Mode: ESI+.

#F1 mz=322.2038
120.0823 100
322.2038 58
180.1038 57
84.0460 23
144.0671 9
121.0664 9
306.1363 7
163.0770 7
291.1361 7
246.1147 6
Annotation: Likely formula C18H27NO4 ([M+H]+, ion C18H28NO4+). Likely class: Carboxylic acids and derivatives. Estimated probability 0.87. Retention time: 278 s.
Peak assignments: 84.0460 = C4H6NO+; 120.0823 = C8H10N+; 121.0664 = C8H9O+; 144.0671 = C6H10NO3+; 163.0770 = C10H11O2+; 180.1038 = C10H14NO2+; 322.2038 = C18H28NO4+ (precursor)

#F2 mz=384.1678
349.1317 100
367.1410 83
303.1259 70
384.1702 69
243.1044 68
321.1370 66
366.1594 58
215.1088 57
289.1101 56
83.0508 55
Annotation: Composition C18H26NO8+; not identified further. Estimated probability 1.00. Retention time: 303 s.
Peak assignments: 83.0508 = C5H7O+; 215.1088 = C14H15O2+; 243.1044 = C15H15O3+; 289.1101 = C16H17O5+ loss of C2H9NO3; 303.1259 = C17H19O5+ loss of CH7NO3; 321.1370 = C17H21O6+ loss of CH5NO2; 349.1317 = C18H21O7+ loss of H2O + NH3; 366.1594 = C18H24NO7+ loss of H2O; 367.1410 = C18H23O8+ loss of NH3; 384.1702 = C18H26NO8+ (precursor)

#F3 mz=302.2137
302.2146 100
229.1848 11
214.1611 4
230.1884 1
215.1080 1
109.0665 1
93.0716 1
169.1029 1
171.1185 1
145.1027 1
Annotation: Composition C19H28NO2+; not identified further. Estimated probability 0.93. Retention time: 314 s.
Peak assignments: 93.0716 = C7H9+; 109.0665 = C7H9O+; 169.1029 = C13H13+; 171.1185 = C13H15+; 214.1611 = C15H20N+ loss of C4H8O2; 215.1080 = C14H15O2+ loss of C5H13N; 229.1848 = C16H23N+•; 302.2146 = C19H28NO2+ (precursor)

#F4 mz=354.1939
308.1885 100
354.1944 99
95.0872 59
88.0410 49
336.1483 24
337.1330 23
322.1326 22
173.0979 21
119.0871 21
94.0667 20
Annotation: Composition C18H28NO6+; not identified further. Estimated probability 0.98. Retention time: 309 s.
Peak assignments: 88.0410 = C3H6NO2+; 94.0667 = C6H8N+; 95.0872 = C7H11+; 119.0871 = C9H11+; 173.0979 = C12H13O+; 308.1885 = C17H26NO4+ loss of CH2O2; 354.1944 = C18H28NO6+ (precursor)

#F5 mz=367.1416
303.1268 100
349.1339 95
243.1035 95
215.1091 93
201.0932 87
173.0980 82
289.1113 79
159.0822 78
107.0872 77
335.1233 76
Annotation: Likely formula C18H22O8 ([M+H]+, ion C18H23O8+). Estimated probability 0.96. Retention time: 328 s.
Peak assignments: 107.0872 = C8H11+; 159.0822 = C11H11O+; 173.0980 = C12H13O+; 201.0932 = C13H13O2+; 215.1091 = C14H15O2+; 243.1035 = C15H15O3+; 289.1113 = C16H17O5+ loss of C2H6O3; 303.1268 = C17H19O5+ loss of CH2O2 + H2O

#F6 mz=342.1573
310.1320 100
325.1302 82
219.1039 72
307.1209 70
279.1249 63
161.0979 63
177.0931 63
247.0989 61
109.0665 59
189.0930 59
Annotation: Composition C16H24NO7+; not identified further. Estimated probability 1.00. Retention time: 328 s.
Peak assignments: 109.0665 = C7H9O+; 161.0979 = C11H13O+; 177.0931 = C11H13O2+; 189.0930 = C12H13O2+; 219.1039 = C13H15O3+; 247.0989 = C14H15O4+ loss of C2H9NO3; 279.1249 = C15H19O5+ loss of CH5NO2; 307.1209 = C16H19O6+ loss of H2O + NH3; 310.1320 = C15H20NO6+ loss of CH4O; 325.1302 = C16H21O7+ loss of NH3

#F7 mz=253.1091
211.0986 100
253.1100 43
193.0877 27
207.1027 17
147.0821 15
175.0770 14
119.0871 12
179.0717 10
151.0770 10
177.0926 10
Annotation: Composition C13H17O5+; not identified further. Estimated probability 1.00. Retention time: 318 s.
Peak assignments: 119.0871 = C9H11+; 147.0821 = C10H11O+; 151.0770 = C9H11O2+; 175.0770 = C11H11O2+ loss of C2H6O3; 177.0926 = C11H13O2+ loss of C2H4O3; 179.0717 = C10H11O3+ loss of C3H6O2; 193.0877 = C11H13O3+ loss of C2H4O2; 211.0986 = C11H15O4+ loss of C2H2O; 253.1100 = C13H17O5+ (precursor)

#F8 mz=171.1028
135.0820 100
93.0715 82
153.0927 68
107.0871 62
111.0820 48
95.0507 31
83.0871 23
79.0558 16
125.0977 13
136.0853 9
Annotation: Likely formula C9H14O3 ([M+H]+, ion C9H15O3+). Estimated probability 0.97. Retention time: 330 s.
Possible structures for C9H14O3 [M+H]+ (probability): 5-(4-oxopentyl)oxolan-2-one, CC(=O)CCCC1CCC(=O)O1, p=29%; 6-(3-oxobutyl)oxan-2-one, CC(=O)CCC1CCCC(=O)O1, p=8%; other, p=63%
Peak assignments: 79.0558 = C6H7+ loss of C3H8O3; 83.0871 = C6H11+ loss of C3H4O3; 93.0715 = C7H9+ loss of C2H6O3; 95.0507 = C6H7O+ loss of C3H8O2; 107.0871 = C8H11+ loss of CH2O2 + H2O; 111.0820 = C7H11O+ loss of C2H4O2; 125.0977 = C8H13O+ loss of CH2O2; 153.0927 = C9H13O2+ loss of H2O

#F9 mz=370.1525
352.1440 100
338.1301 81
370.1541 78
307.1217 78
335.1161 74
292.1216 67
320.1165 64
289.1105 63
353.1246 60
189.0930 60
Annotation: Composition C17H24NO8+; not identified further. Estimated probability 1.00. Retention time: 278 s.
Peak assignments: 189.0930 = C12H13O2+; 289.1105 = C16H17O5+ loss of CH7NO3; 292.1216 = C15H18NO5+ loss of C2H6O3; 307.1217 = C16H19O6+ loss of CH5NO2; 320.1165 = C16H18NO6+ loss of CH6O2; 335.1161 = C17H19O7+ loss of H2O + NH3; 352.1440 = C17H22NO7+ loss of H2O; 370.1541 = C17H24NO8+ (precursor)

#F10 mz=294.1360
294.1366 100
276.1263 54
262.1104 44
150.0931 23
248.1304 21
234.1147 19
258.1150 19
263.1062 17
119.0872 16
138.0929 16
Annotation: Likely formula C15H19NO5 ([M+H]+, ion C15H20NO5+). Estimated probability 0.83. Retention time: 275 s.
Peak assignments: 119.0872 = C9H11+; 138.0929 = C8H12NO+; 150.0931 = C9H12NO+; 234.1147 = C13H16NO3+ loss of C2H4O2; 248.1304 = C14H18NO3+ loss of CH2O2; 258.1150 = C15H16NO3+ loss of 2 H2O; 262.1104 = C14H16NO4+ loss of CH4O; 276.1263 = C15H18NO4+ loss of H2O; 294.1366 = C15H20NO5+ (precursor)

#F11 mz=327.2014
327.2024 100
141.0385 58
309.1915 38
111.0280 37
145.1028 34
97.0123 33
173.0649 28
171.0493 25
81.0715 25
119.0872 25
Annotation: Composition C18H31O3S+; not identified further. Estimated probability 0.95. Retention time: 326 s.
Peak assignments: 81.0715 = C6H9+; 97.0123 = C5H5S+; 111.0280 = C6H7S+; 119.0872 = C9H11+; 141.0385 = C7H9OS+; 171.0493 = C8H11O2S+; 173.0649 = C8H13O2S+; 309.1915 = C18H29O2S+ loss of H2O; 327.2024 = C18H31O3S+ (precursor)

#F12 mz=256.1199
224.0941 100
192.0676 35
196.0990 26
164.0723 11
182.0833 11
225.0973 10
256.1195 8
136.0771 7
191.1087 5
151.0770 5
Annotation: Likely formula C12H17NO5 ([M+H]+, ion C12H18NO5+). Estimated probability 0.98. Retention time: 319 s.
Peak assignments: 136.0771 = C8H10NO+; 151.0770 = C9H11O2+; 164.0723 = C9H10NO2+ loss of C3H8O3; 182.0833 = C9H12NO3+ loss of C3H6O2; 192.0676 = C10H10NO3+ loss of C2H8O2; 196.0990 = C10H14NO3+ loss of C2H4O2; 224.0941 = C11H14NO4+ loss of CH4O; 256.1195 = C12H18NO5+ (precursor)

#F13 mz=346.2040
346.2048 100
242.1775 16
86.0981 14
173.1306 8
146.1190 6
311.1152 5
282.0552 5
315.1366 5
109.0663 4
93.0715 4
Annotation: Composition C20H28NO4+; not identified further. Estimated probability 0.98. Retention time: 284 s.
Peak assignments: 86.0981 = C5H12N+; 93.0715 = C7H9+; 109.0663 = C7H9O+; 146.1190 = C7H16NO2+; 242.1775 = C13H24NO3+; 346.2048 = C20H28NO4+ (precursor)

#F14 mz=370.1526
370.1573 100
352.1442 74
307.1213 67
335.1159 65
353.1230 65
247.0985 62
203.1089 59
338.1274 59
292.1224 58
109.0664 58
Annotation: No confident match or formula. Retention time: 296 s.

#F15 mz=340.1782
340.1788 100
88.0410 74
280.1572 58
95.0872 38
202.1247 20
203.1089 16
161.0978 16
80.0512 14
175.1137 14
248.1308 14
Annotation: Likely formula C17H25NO6 ([M+H]+, ion C17H26NO6+). Estimated probability 0.81. Retention time: 282 s.
Peak assignments: 80.0512 = C5H6N+; 88.0410 = C3H6NO2+; 95.0872 = C7H11+; 161.0978 = C11H13O+; 175.1137 = C12H15O+; 202.1247 = C13H16NO+; 203.1089 = C13H15O2+; 248.1308 = C14H18NO3+ loss of C3H8O3; 280.1572 = C15H22NO4+ loss of C2H4O2; 340.1788 = C17H26NO6+ (precursor)

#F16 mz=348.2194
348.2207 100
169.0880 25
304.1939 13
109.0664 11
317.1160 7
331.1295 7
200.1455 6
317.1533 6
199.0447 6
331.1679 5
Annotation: Composition C20H30NO4+; not identified further. Estimated probability 0.96. Retention time: 280 s.
Peak assignments: 109.0664 = C7H9O+; 169.0880 = C9H13O3+; 200.1455 = C14H18N+; 304.1939 = C18H26NO3+ loss of C2H4O; 348.2207 = C20H30NO4+ (precursor)

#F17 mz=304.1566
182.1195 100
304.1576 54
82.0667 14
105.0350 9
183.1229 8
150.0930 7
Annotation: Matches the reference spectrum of Cocaine. Formula C17H21NO4, ion [M+H]+, structure COC(=O)C1C(OC(=O)c2ccccc2)CC2CCC1N2C. Retention time: 317 s.
Peak assignments: 82.0667 = C5H8N+; 105.0350 = C7H5O+ benzoyl; 150.0930 = C9H12NO+; 182.1195 = C10H16NO2+ (piece *C1CC2CCC(C1C(=O)OC)N2C); 304.1576 = C17H22NO4+ (precursor)

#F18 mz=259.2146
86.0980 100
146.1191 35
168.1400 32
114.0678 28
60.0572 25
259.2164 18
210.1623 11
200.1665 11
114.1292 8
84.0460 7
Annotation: Formula only (level 4): C12H26N4O2, [M+H]+. Retention time: 296 s.
Peak assignments: 84.0460 = C4H6NO+; 86.0980 = C5H12N+; 114.0678 = C4H8N3O+; 114.1292 = C7H16N+; 146.1191 = C7H16NO2+; 168.1400 = C10H18NO+ loss of C2H9N3O; 200.1665 = C11H22NO2+ loss of CH5N3; 210.1623 = C11H20N3O+ loss of CH7NO; 259.2164 = C12H27N4O2+ (precursor)

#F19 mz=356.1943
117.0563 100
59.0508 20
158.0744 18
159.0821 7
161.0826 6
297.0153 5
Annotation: Likely formula C14H26O9 ([M+NH4]+, ion C14H30NO9+). Estimated probability 0.96. Retention time: 330 s.
Possible structures for C14H26O9 [M+NH4]+ (probability): COC(=O)COCCOCCOCCOCCOCC(=O)OC, p=10%; other, p=90%
Peak assignments: 59.0508 = C3H7O+; 117.0563 = C5H9O3+; 158.0744 = C11H10O+•; 159.0821 = C11H11O+; 161.0826 = C7H13O4+

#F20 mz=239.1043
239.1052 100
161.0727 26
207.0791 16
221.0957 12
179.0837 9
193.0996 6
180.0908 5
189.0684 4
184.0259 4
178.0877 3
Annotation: Likely formula C11H14N2O4 ([M+H]+, ion C11H15N2O4+). Estimated probability 0.94. Retention time: 293 s.
Possible structures for C11H14N2O4 [M+H]+ (probability): 3-[5-(3-methoxy-3-oxopropyl)pyrazin-2-yl]propanoic acid, COC(=O)CCc1cnc(CCC(=O)O)cn1, p=17%; other, p=83%
Peak assignments: 161.0727 = C9H9N2O+ loss of C2H6O3; 178.0877 = C10H12NO2+ loss of CH3NO2; 179.0837 = C9H11N2O2+ loss of C2H4O2; 180.0908 = C9H12N2O2+•; 189.0684 = C10H9N2O2+ loss of CH6O2; 193.0996 = C10H13N2O2+ loss of CH2O2; 207.0791 = C10H11N2O3+ loss of CH4O; 239.1052 = C11H15N2O4+ (precursor)

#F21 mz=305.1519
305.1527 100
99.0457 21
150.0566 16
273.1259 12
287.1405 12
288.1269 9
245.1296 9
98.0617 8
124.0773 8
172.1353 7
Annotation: Tentative composition C16H21N2O4+. Estimated probability 0.81. Retention time: 281 s.
Peak assignments: 98.0617 = C5H8NO+; 99.0457 = C5H7O2+; 124.0773 = C7H10NO+; 150.0566 = C8H8NO2+; 273.1259 = C15H17N2O3+ loss of CH4O; 288.1269 = C16H18NO4+ loss of NH3; 305.1527 = C16H21N2O4+ (precursor)

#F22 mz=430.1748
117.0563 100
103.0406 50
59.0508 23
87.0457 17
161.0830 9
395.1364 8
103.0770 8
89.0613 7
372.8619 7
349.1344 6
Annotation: Composition C19H28NO10+; not identified further. Estimated probability 0.91. Retention time: 282 s.
Peak assignments: 59.0508 = C3H7O+; 87.0457 = C4H7O2+; 89.0613 = C4H9O2+; 103.0406 = C4H7O3+; 103.0770 = C5H11O2+; 117.0563 = C5H9O3+; 161.0830 = C7H13O4+; 395.1364 = C19H23O9+ loss of H2O + NH3

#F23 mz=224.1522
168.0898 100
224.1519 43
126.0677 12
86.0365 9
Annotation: Likely formula C10H17N5O ([M+H]+, ion C10H18N5O+). Likely class: Triazines. Estimated probability 0.96. Retention time: 294 s.
Possible structures for C10H17N5O [M+H]+ (probability): CC(C)(C)Nc1nc(NC2CC2)nc(=O)[nH]1, p=49%; C=CCOc1nc(N)nc(NC(C)(C)C)n1 (in silico), p=4%; other, p=47%
Peak assignments: 126.0677 = C5H8N3O+ loss of C5H10N2; 168.0898 = C6H10N5O+ loss of C4H8; 224.1519 = C10H18N5O+ (precursor)

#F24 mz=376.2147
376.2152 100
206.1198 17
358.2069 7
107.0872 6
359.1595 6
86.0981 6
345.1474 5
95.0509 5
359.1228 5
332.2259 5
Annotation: Tentative composition C21H30NO5+. Estimated probability 0.89. Retention time: 297 s.
Peak assignments: 86.0981 = C5H12N+; 95.0509 = C6H7O+; 107.0872 = C8H11+; 206.1198 = C12H16NO2+; 332.2259 = C20H30NO3+ loss of CO2; 358.2069 = C21H28NO4+ loss of H2O; 376.2152 = C21H30NO5+ (precursor)

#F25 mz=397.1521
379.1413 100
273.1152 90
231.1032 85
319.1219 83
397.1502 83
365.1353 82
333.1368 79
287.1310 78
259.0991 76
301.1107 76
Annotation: Unknown. Retention time: 311 s.

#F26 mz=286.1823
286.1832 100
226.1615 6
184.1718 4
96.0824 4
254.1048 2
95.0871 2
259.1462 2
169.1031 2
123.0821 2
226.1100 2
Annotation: Composition C18H24NO2+; not identified further. Estimated probability 0.99. Retention time: 313 s.
Peak assignments: 95.0871 = C7H11+; 96.0824 = C6H10N+; 169.1031 = C13H13+; 226.1615 = C16H20N+ loss of C2H4O2; 286.1832 = C18H24NO2+ (precursor)

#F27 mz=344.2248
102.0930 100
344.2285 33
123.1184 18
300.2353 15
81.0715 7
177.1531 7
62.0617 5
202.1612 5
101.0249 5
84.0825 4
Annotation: Composition C21H30NO3+; not identified further. Estimated probability 0.98. Retention time: 314 s.
Peak assignments: 62.0617 = C2H8NO+; 81.0715 = C6H9+; 84.0825 = C5H10N+; 101.0249 = C4H5O3+; 102.0930 = C5H12NO+; 123.1184 = C9H15+; 202.1612 = C14H20N+; 300.2353 = C20H30NO+ loss of CO2; 344.2285 = C21H30NO3+ (precursor)

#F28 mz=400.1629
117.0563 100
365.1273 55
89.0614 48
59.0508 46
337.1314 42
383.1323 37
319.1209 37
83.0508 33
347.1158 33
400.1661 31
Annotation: Composition C18H26NO9+; not identified further. Estimated probability 0.99. Retention time: 272 s.
Peak assignments: 59.0508 = C3H7O+; 83.0508 = C5H7O+; 89.0614 = C4H9O2+; 117.0563 = C5H9O3+; 319.1209 = C17H19O6+ loss of CH7NO3; 337.1314 = C17H21O7+ loss of CH5NO2; 347.1158 = C18H19O7+ loss of 2 H2O + NH3; 365.1273 = C18H21O8+ loss of H2O + NH3; 400.1661 = C18H26NO9+ (precursor)

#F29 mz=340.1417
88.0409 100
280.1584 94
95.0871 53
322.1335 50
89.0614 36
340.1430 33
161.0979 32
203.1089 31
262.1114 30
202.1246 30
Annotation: Likely formula C16H21NO7 ([M+H]+, ion C16H22NO7+). Estimated probability 0.95. Retention time: 286 s.
Peak assignments: 88.0409 = C3H6NO2+; 89.0614 = C4H9O2+; 95.0871 = C7H11+; 161.0979 = C11H13O+; 202.1246 = C13H16NO+; 203.1089 = C13H15O2+; 262.1114 = C14H16NO4+ loss of C2H6O3; 322.1335 = C16H20NO6+ loss of H2O; 340.1430 = C16H22NO7+ (precursor)

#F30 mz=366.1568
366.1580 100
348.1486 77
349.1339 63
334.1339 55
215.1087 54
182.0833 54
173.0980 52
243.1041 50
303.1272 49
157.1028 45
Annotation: Composition C18H24NO7+; not identified further. Estimated probability 1.00. Retention time: 308 s.
Peak assignments: 157.1028 = C12H13+; 173.0980 = C12H13O+; 182.0833 = C9H12NO3+; 215.1087 = C14H15O2+; 243.1041 = C15H15O3+; 303.1272 = C17H19O5+ loss of CH5NO2; 334.1339 = C17H20NO6+ loss of CH4O; 348.1486 = C18H22NO6+ loss of H2O; 366.1580 = C18H24NO7+ (precursor)

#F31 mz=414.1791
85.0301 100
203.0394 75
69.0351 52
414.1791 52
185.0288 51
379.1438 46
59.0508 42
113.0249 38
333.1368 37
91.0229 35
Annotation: Composition C19H28NO9+; not identified further. Estimated probability 0.99. Retention time: 274 s.
Peak assignments: 59.0508 = C3H7O+; 69.0351 = C4H5O+; 85.0301 = C4H5O2+; 113.0249 = C5H5O3+; 333.1368 = C18H21O6+ loss of CH7NO3; 379.1438 = C19H23O8+ loss of H2O + NH3; 414.1791 = C19H28NO9+ (precursor)

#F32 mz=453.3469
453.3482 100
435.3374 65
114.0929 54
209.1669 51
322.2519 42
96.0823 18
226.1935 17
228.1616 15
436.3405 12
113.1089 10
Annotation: Composition C24H45N4O4+; not identified further. Likely class: Lactams. Estimated probability 0.99. Retention time: 269 s.
Peak assignments: 96.0823 = C6H10N+; 113.1089 = C6H13N2+; 114.0929 = C6H12NO+; 209.1669 = C12H21N2O+; 226.1935 = C12H24N3O+; 228.1616 = C12H22NO3+; 322.2519 = C18H32N3O2+; 435.3374 = C24H43N4O3+ loss of H2O; 453.3482 = C24H45N4O4+ (precursor)

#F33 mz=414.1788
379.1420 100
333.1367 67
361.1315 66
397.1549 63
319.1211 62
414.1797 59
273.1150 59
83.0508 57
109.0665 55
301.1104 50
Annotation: Tentative composition C19H28NO9+. Estimated probability 0.81. Retention time: 305 s.
Peak assignments: 83.0508 = C5H7O+; 109.0665 = C7H9O+; 273.1150 = C16H17O4+; 301.1104 = C17H17O5+; 319.1211 = C17H19O6+ loss of C2H9NO3; 333.1367 = C18H21O6+ loss of CH7NO3; 361.1315 = C19H21O7+ loss of 2 H2O + NH3; 379.1420 = C19H23O8+ loss of H2O + NH3; 397.1549 = C19H25O9+ loss of NH3; 414.1797 = C19H28NO9+ (precursor)

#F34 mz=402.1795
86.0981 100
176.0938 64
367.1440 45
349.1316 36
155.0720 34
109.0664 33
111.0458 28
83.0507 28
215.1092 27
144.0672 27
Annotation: Composition C18H28NO9+; not identified further. Another ion of the same compound would help confirm this. Estimated probability 0.94. Retention time: 304 s.
Peak assignments: 83.0507 = C5H7O+; 86.0981 = C5H12N+; 109.0664 = C7H9O+; 111.0458 = C6H7O2+; 144.0672 = C6H10NO3+; 155.0720 = C8H11O3+; 176.0938 = C7H14NO4+; 215.1092 = C14H15O2+; 349.1316 = C18H21O7+ loss of 2 H2O + NH3; 367.1440 = C18H23O8+ loss of H2O + NH3

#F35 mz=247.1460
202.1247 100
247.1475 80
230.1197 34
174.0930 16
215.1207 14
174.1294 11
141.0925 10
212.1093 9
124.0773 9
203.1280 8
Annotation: Composition C14H19N2O2+; not identified further. Estimated probability 1.00. Retention time: 306 s.
Peak assignments: 124.0773 = C7H10NO+; 141.0925 = C8H13O2+; 174.0930 = C11H12NO+ loss of C3H7NO; 174.1294 = C12H16N+ loss of C2H3NO2; 202.1247 = C13H16NO+ loss of CH3NO; 212.1093 = C14H14NO+ loss of H2O + NH3; 215.1207 = C13H15N2O+ loss of CH4O; 230.1197 = C14H16NO2+ loss of NH3; 247.1475 = C14H19N2O2+ (precursor)

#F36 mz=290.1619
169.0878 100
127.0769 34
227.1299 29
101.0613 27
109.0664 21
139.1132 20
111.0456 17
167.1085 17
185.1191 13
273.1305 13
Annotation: Likely formula C13H20O6 ([M+NH4]+, ion C13H24NO6+). Estimated probability 0.91. Retention time: 272 s.
Possible structures for C13H20O6 [M+NH4]+ (probability): 6,8-dioxotridecanedioic acid, O=C(O)CCCCC(=O)CC(=O)CCCCC(=O)O, p=5%; CCC1CC(=O)OC(C)CC(=O)OC(C)CC(=O)O1, p=3%; CC(C)(CC(=O)CC(=O)CC(C)(C)C(=O)O)C(=O)O (in silico), p=3%; other, p=89%
Peak assignments: 101.0613 = C5H9O2+; 109.0664 = C7H9O+; 111.0456 = C6H7O2+; 127.0769 = C7H11O2+; 139.1132 = C9H15O+; 167.1085 = C10H15O2+; 169.0878 = C9H13O3+; 185.1191 = C10H17O3+; 227.1299 = C12H19O4+ loss of CH5NO2

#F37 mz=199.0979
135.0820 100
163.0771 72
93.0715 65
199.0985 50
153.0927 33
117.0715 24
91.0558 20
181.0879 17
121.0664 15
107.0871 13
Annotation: Likely formula C10H14O4 ([M+H]+, ion C10H15O4+). Estimated probability 0.87. Retention time: 313 s.
Peak assignments: 91.0558 = C7H7+; 93.0715 = C7H9+; 107.0871 = C8H11+ loss of C2H4O4; 117.0715 = C9H9+ loss of CH6O4; 121.0664 = C8H9O+ loss of C2H6O3; 153.0927 = C9H13O2+ loss of CH2O2; 163.0771 = C10H11O2+ loss of 2 H2O; 181.0879 = C10H13O3+ loss of H2O; 199.0985 = C10H15O4+ (precursor)

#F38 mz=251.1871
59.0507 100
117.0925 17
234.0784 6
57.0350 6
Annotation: Unassigned. Retention time: 285 s.

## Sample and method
Listed for the study as a whole: Synechococcus, environmental samples
Acquired on: Q Exactive
Material: marine DOM
Method: Pos mode, MS2
Project: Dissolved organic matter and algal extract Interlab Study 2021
Tags: Marine water, Phytoplankton
Repository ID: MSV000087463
